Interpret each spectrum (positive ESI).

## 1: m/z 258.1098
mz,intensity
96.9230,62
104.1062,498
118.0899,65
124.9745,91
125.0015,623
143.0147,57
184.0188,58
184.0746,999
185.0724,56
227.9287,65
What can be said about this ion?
Composition C8H21NO6P+; not identified further. Likely class: Glycerophospholipids. Confidence 1.00. Elutes at 21 s.
Peaks:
- 104.1062: C5H14NO+

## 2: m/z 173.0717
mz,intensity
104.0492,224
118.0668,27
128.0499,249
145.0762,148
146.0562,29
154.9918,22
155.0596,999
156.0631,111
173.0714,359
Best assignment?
Likely formula C10H8N2O ([M+H]+, ion C10H9N2O+). Confidence 1.00. Elutes at 175 s.
Peaks:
- 173.0714: C10H9N2O+ (precursor)
- 155.0596: C10H7N2+ loss of H2O
- 145.0762: C9H9N2+ loss of CO
- 128.0499: C9H6N+ loss of CH3NO
- 104.0492: C7H6N+ loss of C3H3NO

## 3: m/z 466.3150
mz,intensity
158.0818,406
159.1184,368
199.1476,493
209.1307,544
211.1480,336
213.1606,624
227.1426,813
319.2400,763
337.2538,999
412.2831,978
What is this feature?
[M+H]+, C26H43NO6, CC(CCC(=O)NCC(=O)O)C1CCC2C3C(O)CC4CC(O)CCC4(C)C3CC(O)C12C, glycocholic acid [level 2] Isomers are not excluded. Compound class: Steroids and steroid derivatives. Elutes at 246 s.
Peaks:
- 412.2831: C26H38NO3+ loss of 3 H2O
- 337.2538: C24H33O+
- 319.2400: C24H31+
- 227.1426: C16H19O+
- 211.1480: C16H19+
- 209.1307: C16H17+
- 199.1476: C15H19+
- 158.0818: C7H12NO3+ (piece *C(C)CCC(=O)NCC(=O)O)

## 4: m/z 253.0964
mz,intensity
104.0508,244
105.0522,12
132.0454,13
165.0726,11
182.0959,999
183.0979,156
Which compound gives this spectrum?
C15H12N2O2, seen as [M+H]+. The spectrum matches phenytoin, O=C1NC(=O)C(c2ccccc2)(c2ccccc2)N1 (MSI level 2). (Organoheterocyclic compounds > Azolidines). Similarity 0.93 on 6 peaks. Elutes at 248 s.
Peaks:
- 182.0959: C13H12N+ loss of C2HNO2
- 132.0454: C8H6NO+

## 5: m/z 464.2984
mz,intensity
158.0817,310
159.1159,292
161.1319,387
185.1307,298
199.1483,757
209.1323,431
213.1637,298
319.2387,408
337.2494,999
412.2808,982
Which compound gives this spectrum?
Level 3: related to the [M+H-H2O]+ ion of glycocholic acid, CC(CCC(=O)NCC(=O)O)C1CCC2C3C(O)CC4CC(O)CCC4(C)C3CC(O)C12C, with +O (+15.9949 Da). Ion formula C26H42NO6+. Most simply an extra oxygen (hydroxylated or oxidized form), position undetermined. The link is tentative. Elutes at 250 s.
Peaks:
- 337.2494: C24H33O+
- 319.2387: C24H31+
- 213.1637: C16H21+
- 209.1323: C16H17+
- 199.1483: C15H19+
- 185.1307: C14H17+
- 161.1319: C12H17+
- 159.1159: C12H15+
- 158.0817: C7H12NO3+

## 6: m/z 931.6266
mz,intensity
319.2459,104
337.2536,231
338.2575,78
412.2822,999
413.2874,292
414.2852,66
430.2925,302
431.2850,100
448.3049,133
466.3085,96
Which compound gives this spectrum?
Composition C52H87N2O12+; not identified further. Likely class: Steroids and steroid derivatives. Confidence 1.00. Elutes at 252 s.
Peaks:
- 466.3085: C33H40NO+
- 448.3049: C26H42NO5+
- 430.2925: C26H40NO4+
- 412.2822: C26H38NO3+
- 337.2536: C24H33O+
- 319.2459: C17H35O5+
Candidates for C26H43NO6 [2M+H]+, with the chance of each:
- 30% glycocholic acid, CC(CCC(=O)NCC(=O)O)C1CCC2C3C(O)CC4CC(O)CCC4(C)C3CC(O)C12C
- 70% other

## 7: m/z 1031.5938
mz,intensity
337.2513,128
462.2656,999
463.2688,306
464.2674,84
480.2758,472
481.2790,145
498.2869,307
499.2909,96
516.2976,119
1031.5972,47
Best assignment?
Composition C52H91N2O14S2+; not identified further. Likely class: Steroids and steroid derivatives. Confidence 1.00. Elutes at 256 s.

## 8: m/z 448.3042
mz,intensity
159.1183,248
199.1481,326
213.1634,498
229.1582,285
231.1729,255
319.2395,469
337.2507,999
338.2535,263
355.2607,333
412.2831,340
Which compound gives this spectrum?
Composition C26H42NO5+; not identified further. Likely class: Steroids and steroid derivatives. Confidence 1.00. Elutes at 261 s.
Peaks:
- 412.2831: C26H38NO3+ loss of 2 H2O
- 355.2607: C24H35O2+ loss of C2H7NO3
- 337.2507: C24H33O+
- 319.2395: C24H31+
- 231.1729: C16H23O+
- 229.1582: C16H21O+
- 213.1634: C16H21+
- 199.1481: C15H19+

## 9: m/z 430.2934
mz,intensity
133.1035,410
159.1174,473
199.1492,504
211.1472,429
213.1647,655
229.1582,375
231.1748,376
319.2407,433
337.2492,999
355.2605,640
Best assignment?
Composition C26H40NO4+; not identified further. Likely class: Steroids and steroid derivatives. Confidence 1.00. Elutes at 261 s.
Peaks:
- 355.2605: C24H35O2+ loss of C2H5NO2
- 337.2492: C24H33O+ loss of C2H7NO3
- 319.2407: C24H31+
- 231.1748: C16H23O+
- 229.1582: C16H21O+
- 213.1647: C16H21+
- 211.1472: C16H19+
- 199.1492: C15H19+
- 159.1174: C12H15+

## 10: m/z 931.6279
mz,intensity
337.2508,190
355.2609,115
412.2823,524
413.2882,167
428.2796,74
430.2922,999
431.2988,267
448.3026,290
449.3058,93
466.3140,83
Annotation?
Composition C52H87N2O12+; not identified further. Likely class: Steroids and steroid derivatives. Confidence 1.00. Elutes at 262 s.
Peaks:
- 466.3140: C26H44NO6+
- 431.2988: C23H43O7+
- 430.2922: C26H40NO4+
- 428.2796: C26H38NO4+
- 412.2823: C26H38NO3+
Candidates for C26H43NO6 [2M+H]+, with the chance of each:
- 30% glycocholic acid, CC(CCC(=O)NCC(=O)O)C1CCC2C3C(O)CC4CC(O)CCC4(C)C3CC(O)C12C
- 70% other

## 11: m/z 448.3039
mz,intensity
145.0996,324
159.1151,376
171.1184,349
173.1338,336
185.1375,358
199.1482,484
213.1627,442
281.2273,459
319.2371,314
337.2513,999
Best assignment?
Composition C26H42NO5+; not identified further. Likely class: Steroids and steroid derivatives. Confidence 1.00. Elutes at 263 s.
Peaks:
- 337.2513: C24H33O+
- 281.2273: C21H29+
- 213.1627: C16H21+
- 199.1482: C15H19+
- 145.0996: C11H13+

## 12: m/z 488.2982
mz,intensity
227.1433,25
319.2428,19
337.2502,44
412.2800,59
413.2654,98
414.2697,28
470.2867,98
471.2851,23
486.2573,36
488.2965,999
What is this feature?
Composition C26H43NNaO6+; not identified further. Likely class: Steroids and steroid derivatives. Confidence 1.00. Elutes at 277 s.
Peaks:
- 488.2965: C26H43NNaO6+ (precursor)
- 470.2867: C26H41NNaO5+ loss of H2O
- 413.2654: C24H38NaO4+ loss of C2H5NO2
- 412.2800: C24H39NNaO3+ loss of C2H4O3
- 319.2428: C24H31+
- 227.1433: C16H19O+

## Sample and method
Source given for the study: animalia
Acquired on: maXis
Preparation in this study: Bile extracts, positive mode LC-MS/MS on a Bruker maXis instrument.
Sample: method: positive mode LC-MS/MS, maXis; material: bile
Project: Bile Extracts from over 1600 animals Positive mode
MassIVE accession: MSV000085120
